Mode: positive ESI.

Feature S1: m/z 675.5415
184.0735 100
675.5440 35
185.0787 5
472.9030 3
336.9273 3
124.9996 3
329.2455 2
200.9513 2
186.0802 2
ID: SM 32:1;O2, C37H75N2O6P, [M+H]+; sphingomyelin by its class-specific fragments. Observed at 11.1 min.

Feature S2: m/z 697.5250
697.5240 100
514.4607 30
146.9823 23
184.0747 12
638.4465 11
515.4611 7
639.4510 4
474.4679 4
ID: Ion C37H75N2NaO6P+, likely [M+Na]+ of C37H75N2O6P; structure open. Class: Sphingolipids. (p = 0.98). Observed at 11.1 min.

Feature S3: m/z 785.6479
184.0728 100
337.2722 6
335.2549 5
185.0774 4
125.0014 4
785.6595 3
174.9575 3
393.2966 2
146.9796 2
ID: [M+H]+ of SM 40:2;O2, C45H89N2O6P. (p = 0.96). Observed at 11.4 min.

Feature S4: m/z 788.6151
184.0737 100
788.6166 25 C44H87NO8P+ (precursor)
337.2734 11 C21H37O3+
185.0771 5
359.2559 4
124.9998 3
338.2762 2
ID: Level 3: PC 36:1 | C44H86NO8P | [M+H]+. Observed at 11.6 min.

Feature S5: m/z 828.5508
184.0735 100
828.5462 34 C48H79NO8P+ (precursor)
825.6793 8
826.6519 6
124.9995 5
185.0745 5
647.5115 4
774.5439 4 C45H77NO7P+ (loss of C3H2O)
ID: Lipid: PC 40:9 (C48H78NO8P, [M+H]+). Observed at 11.7 min.

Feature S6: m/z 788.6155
184.0738 100
337.2737 66 C21H37O3+
788.6157 23 C44H87NO8P+ (precursor)
338.2765 14
185.0750 5
339.2791 2
311.2626 2
ID: Lipid: PC 36:1 (C44H86NO8P, [M+H]+). Observed at 11.7 min.

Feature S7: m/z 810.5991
184.0733 100
810.5955 16 C44H86NNaO8P+ (precursor)
313.2732 12 C19H37O3+
337.2747 10 C21H37O3+
185.0769 8
125.0008 7
146.9809 6
311.2553 5 C17H36NaO3+
359.2558 5
385.2683 4
361.2725 4
339.2854 4
363.2865 4
387.2935 3
ID: Composition C44H86NNaO8P+; not identified further. Class: Glycerophospholipids. Another ion of the same compound would help confirm this. (p = 0.95). Observed at 11.7 min.

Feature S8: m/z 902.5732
625.5174 100
626.5203 56
339.2888 21 C21H39O3+
286.9885 19
627.5241 14
340.2901 7
283.0165 7 C15H8O4P+
203.1771 6
265.2508 6 C18H33O+
184.0713 5
147.1149 4
107.0871 4
239.2355 4
161.1308 4
ID: Fragments are those of a phosphatidylinositol. Mass fits PI 38:5, C47H81O13P, as [M+NH4]+. Observed at 11.8 min.

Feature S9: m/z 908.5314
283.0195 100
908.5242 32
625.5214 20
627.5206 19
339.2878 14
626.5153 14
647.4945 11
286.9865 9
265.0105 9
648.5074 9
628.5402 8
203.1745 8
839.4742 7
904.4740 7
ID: Not annotated. Observed at 11.8 min.

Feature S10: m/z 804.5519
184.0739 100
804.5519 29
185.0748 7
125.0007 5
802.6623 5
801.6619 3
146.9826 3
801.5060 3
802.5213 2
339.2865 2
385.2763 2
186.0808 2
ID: [M+H]+ of PC 38:7, C46H78NO8P. (p = 0.98). Observed at 11.8 min.

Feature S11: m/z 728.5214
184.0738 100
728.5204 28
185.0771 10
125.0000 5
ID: Ion C40H75NO8P+, likely [M+H]+ of C40H74NO8P; structure open. Class: Glycerophospholipids. (p = 0.97). Observed at 11.9 min.

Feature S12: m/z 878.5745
601.5188 100 C39H69O4+
602.5185 34
184.0717 17
603.5222 13
876.6774 11
185.0748 9
599.4990 8 C39H67O4+
247.2431 6 C18H31+
283.0179 6
339.2874 6 C21H39O3+
105.0705 5 C8H9+
286.9911 5
121.0959 5
109.0990 4
ID: [M+NH4]+ of PI 36:3, C45H81O13P (rule-based lipid annotation). Observed at 11.9 min.

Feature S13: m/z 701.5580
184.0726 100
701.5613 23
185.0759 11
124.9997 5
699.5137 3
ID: [M+H]+ of SM 34:2;O2, C39H77N2O6P. (p = 0.99). Observed at 12.0 min.

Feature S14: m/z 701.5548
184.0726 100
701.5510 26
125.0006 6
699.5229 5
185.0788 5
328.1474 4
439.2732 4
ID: SM 34:2;O2, C39H77N2O6P, [M+H]+; sphingomyelin by its class-specific fragments. Sum composition; the individual chains are not resolved. Observed at 12.0 min.

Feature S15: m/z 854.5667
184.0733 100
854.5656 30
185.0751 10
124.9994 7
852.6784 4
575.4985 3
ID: phosphatidylcholine; PC 42:10; C50H80NO8P; [M+H]+. Observed at 12.0 min.

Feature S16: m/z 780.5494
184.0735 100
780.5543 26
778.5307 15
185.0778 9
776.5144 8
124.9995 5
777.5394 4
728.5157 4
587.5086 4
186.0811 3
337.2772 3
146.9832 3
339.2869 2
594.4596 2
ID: Ion C44H79NO8P+, likely [M+H]+ of C44H78NO8P; structure open. Class: Glycerophospholipids. (p = 0.95). Observed at 12.0 min.

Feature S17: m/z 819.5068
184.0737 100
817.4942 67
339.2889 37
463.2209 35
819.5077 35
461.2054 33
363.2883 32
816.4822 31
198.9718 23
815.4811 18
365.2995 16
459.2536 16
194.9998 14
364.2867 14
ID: No confident match or formula. Observed at 12.0 min.

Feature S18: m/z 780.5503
184.0729 100
780.5504 39 C44H79NO8P+ (precursor)
185.0784 7
778.5399 5
339.2856 4
325.2749 4 C20H37O3+
124.9981 3
777.5358 3
326.2753 2
ID: Fragments are those of a phosphatidylcholine. Mass fits PC 36:5, C44H78NO8P, as [M+H]+. Observed at 12.1 min.

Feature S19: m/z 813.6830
184.0731 100
625.5180 52
626.5231 26
813.6835 20 C47H94N2O6P+ (precursor)
339.2884 17 C21H39O3+
627.5231 8
198.9746 6
185.0772 5
340.2913 4
124.9999 3
203.1794 3
121.1017 2
265.2544 2
133.1015 2
ID: Lipid: SM 42:2;O2 (C47H93N2O6P, [M+H]+). Observed at 12.1 min.

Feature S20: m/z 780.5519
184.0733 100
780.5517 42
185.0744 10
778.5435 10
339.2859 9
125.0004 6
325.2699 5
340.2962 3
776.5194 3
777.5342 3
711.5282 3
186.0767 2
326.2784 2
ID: phosphatidylcholine; PC 36:5; C44H78NO8P; [M+H]+. Observed at 12.1 min.

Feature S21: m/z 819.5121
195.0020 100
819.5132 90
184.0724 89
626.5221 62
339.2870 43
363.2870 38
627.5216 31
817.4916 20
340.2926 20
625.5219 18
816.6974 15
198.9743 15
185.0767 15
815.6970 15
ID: Unknown. Observed at 12.1 min.

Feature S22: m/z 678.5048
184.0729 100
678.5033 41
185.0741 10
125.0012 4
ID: Ion C36H73NO8P+, likely [M+H]+ of C36H72NO8P; structure open. Class: Glycerophospholipids. (p = 1.00). Observed at 12.1 min.

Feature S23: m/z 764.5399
575.5013 100 C37H67O4+
576.5032 45
184.0733 22
577.5076 11
265.2526 6 C18H33O+
198.9721 6
337.2715 5 C21H37O3+
237.2205 5 C16H29O+
762.5979 5
311.2596 5 C19H35O3+
339.2866 5
135.1175 4 C10H15+
121.1016 4
263.2354 3
ID: Fragments are those of a phosphatidylglycerol (or its isomer BMP). Mass fits PG 34:2, C40H75O10P, as [M+NH4]+. Observed at 12.1 min.

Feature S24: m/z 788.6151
184.0734 100
788.6152 36 C44H87NO8P+ (precursor)
599.5010 22
600.5071 12 C35H71NO4P+
337.2719 10 C21H37O3+
339.2871 10 C21H39O3+
185.0765 9
198.9740 6
124.9988 4
313.2708 4
363.2874 3
340.2916 3
737.5081 3
338.2791 2
ID: Lipid: PC 36:1 (C44H86NO8P, [M+H]+). Observed at 12.2 min.

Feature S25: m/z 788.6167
184.0736 100
788.6161 26 C44H87NO8P+ (precursor)
599.5013 14
198.9735 11
600.5054 7
313.2737 7 C19H37O3+
185.0772 6
339.2893 6 C21H39O3+
337.2722 5 C21H37O3+
786.5961 3
601.5093 3
125.0004 3
107.0881 3
166.0614 2
ID: PC 36:1, C44H86NO8P, [M+H]+; phosphatidylcholine by its class-specific fragments. Observed at 12.2 min.

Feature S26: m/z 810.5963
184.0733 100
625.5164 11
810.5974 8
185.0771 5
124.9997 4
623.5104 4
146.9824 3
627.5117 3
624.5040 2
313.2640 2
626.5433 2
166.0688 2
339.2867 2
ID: Composition C44H86NNaO8P+; not identified further. Class: Glycerophospholipids. Another ion of the same compound would help confirm this. (p = 0.97). Observed at 12.2 min.

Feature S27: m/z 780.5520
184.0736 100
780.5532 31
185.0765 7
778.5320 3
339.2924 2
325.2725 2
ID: [M+H]+ of PC 36:5, C44H78NO8P (rule-based lipid annotation). Observed at 12.2 min.

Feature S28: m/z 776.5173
184.0725 100
774.6337 17
776.5098 11
146.9823 8
325.2713 6
337.2721 5 C21H37O3+
339.2939 5
593.4481 4
125.0004 4
185.0738 4
340.2852 4 C20H38NO3+
711.5387 4
571.4673 3
774.5629 3
ID: Ion C44H75NO8P+, likely [M+H]+ of C44H74NO8P; structure open. Class: Glycerophospholipids. (p = 0.92). Observed at 12.2 min.

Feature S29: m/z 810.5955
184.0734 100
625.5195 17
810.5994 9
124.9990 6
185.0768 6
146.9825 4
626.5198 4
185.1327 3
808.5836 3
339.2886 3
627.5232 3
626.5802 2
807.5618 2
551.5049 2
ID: Composition C44H86NNaO8P+; not identified further. Class: Glycerophospholipids. Another ion of the same compound would help confirm this. (p = 0.95). Observed at 12.2 min.

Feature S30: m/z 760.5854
575.5012 100 C37H67O4+
184.0733 53
576.5065 14
239.2341 8
337.2720 7 C21H37O3+
263.2340 5
339.2882 5 C21H39O3+
760.5883 5 C42H83NO8P+ (precursor)
313.2738 4 C19H37O3+
123.1157 4 C9H15+
756.5439 4
163.1464 4
109.1026 4
124.9981 4
ID: Fragments are those of a phosphatidylcholine. Mass fits PC 34:1, C42H82NO8P, as [M+H]+. Observed at 12.2 min.

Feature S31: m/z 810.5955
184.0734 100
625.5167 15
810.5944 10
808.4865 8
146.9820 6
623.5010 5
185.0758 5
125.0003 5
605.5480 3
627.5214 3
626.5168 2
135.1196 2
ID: Composition C44H86NNaO8P+; not identified further. Class: Glycerophospholipids. Another ion of the same compound would help confirm this. (p = 0.93). Observed at 12.3 min.

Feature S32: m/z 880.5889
603.5327 100 C39H71O4+
604.5356 37
286.9885 19
605.5361 19
184.0719 17
265.2520 14 C18H33O+
283.0139 8 C15H8O4P+
146.9776 6
151.1486 6 C11H19+
198.9731 6 C3H3O10+
463.2202 5
185.0795 4
877.4719 4
135.1184 4
ID: Ion C45H87NO13P+, likely [M+NH4]+ of C45H83O13P; structure open. Class: Glycerophospholipids. (p = 0.91). Observed at 12.3 min.

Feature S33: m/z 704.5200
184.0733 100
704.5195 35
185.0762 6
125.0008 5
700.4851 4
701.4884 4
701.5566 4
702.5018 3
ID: Level 3: PC 30:1 | C38H74NO8P | [M+H]+. Observed at 12.3 min.

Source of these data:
Source: Homo sapiens
MS platform: maXis
Clinical group: cystic fibrosis
Extract: ethyl acetate:methanol:water 2:2:1
Material: lung tissue
Data set: Cystic Fibrosis Human lung tissue
Accession: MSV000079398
